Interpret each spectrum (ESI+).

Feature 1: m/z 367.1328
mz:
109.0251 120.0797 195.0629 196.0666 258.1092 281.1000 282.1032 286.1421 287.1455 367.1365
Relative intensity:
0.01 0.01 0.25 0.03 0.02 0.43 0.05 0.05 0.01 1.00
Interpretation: Ion formula C16H24NaO8+; adduct and structure open. RT = 7.5 min

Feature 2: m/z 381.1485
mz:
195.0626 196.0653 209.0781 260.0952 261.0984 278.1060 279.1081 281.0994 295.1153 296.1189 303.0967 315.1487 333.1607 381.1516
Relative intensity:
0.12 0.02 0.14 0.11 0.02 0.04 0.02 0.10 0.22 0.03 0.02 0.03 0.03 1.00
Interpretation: Ion C17H26NaO8+, likely [M+Na]+ of C17H26O8; structure open. RT = 8.2 min.
Ranked candidates for C17H26O8 [M+Na]+: CC1CCC(=O)OC(C)CC(=O)OC(C)CC(=O)OC(C)CC(=O)O1 (in silico), p=15% | CCC1CC(=O)OC(C)CC(=O)OC(C)CC(=O)OC(C)CC(=O)O1 (in silico), p=5% | something else, p=80%

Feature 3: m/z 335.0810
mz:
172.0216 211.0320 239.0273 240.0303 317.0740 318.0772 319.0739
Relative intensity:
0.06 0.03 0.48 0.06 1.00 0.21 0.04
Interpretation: Ion C19H15N2O2S+, likely [M+H]+ of C19H14N2O2S; structure open. RT = 8.5 min.
Annotated peaks: 317.0740 = C19H13N2OS+ | 239.0273 = C13H7N2OS+ | 172.0216 = C10H6NS+

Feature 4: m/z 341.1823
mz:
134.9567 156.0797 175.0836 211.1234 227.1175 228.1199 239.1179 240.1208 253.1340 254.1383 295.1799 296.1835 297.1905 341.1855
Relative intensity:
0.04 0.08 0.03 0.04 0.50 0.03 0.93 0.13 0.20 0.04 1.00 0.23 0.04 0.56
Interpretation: Tentative composition C20H25N2O3+. RT = 8.7 min.
Annotated peaks: 341.1855 = C20H25N2O3+ (precursor) | 295.1799 = C19H23N2O+ | 253.1340 = C16H17N2O+ | 239.1179 = C15H15N2O+ | 227.1175 = C14H15N2O+ | 156.0797 = C11H10N+

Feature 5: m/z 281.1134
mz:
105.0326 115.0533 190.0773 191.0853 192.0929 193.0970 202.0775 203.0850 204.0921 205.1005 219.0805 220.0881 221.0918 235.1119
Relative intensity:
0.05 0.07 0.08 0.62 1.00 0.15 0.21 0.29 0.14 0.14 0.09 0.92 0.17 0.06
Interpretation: Formula only (level 4): C18H16O3, [M+H]+. RT = 9.5 min.
Annotated peaks: 235.1119 = C17H15O+ | 219.0805 = C16H11O+ | 205.1005 = C16H13+ | 203.0850 = C16H11+ | 191.0853 = C15H11+ | 115.0533 = C9H7+ | 105.0326 = C7H5O+

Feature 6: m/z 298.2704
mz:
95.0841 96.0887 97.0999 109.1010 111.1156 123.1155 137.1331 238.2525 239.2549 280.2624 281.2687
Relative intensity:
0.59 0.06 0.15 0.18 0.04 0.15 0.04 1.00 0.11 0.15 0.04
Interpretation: Ion C18H36NO2+, likely [M+H]+ of C18H35NO2; structure open. RT = 10.8 min.
Ranked candidates for C18H35NO2 [M+H]+: CC(=O)NCCCCCCCC=CCCCCCCCO (in silico), p=12% | C=CCCCCCCCCCCCC(O)C(C)NC(C)=O (in silico), p=3% | something else, p=85%
Annotated peaks: 280.2624 = C18H34NO+ | 238.2525 = C16H32N+ | 137.1331 = C10H17+ | 123.1155 = C9H15+ | 109.1010 = C8H13+ | 97.0999 = C7H13+ | 95.0841 = C7H11+

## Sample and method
Sample origin: Photorhabdus or Xenorhabdus
Mass spectrometer: impact
Preparation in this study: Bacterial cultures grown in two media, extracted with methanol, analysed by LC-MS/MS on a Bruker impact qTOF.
Material: bacterial culture extract
Extract: methanol
Method: Bruker impact qTOF LC-MS/MS
Title: PhotoXeno Thai screen
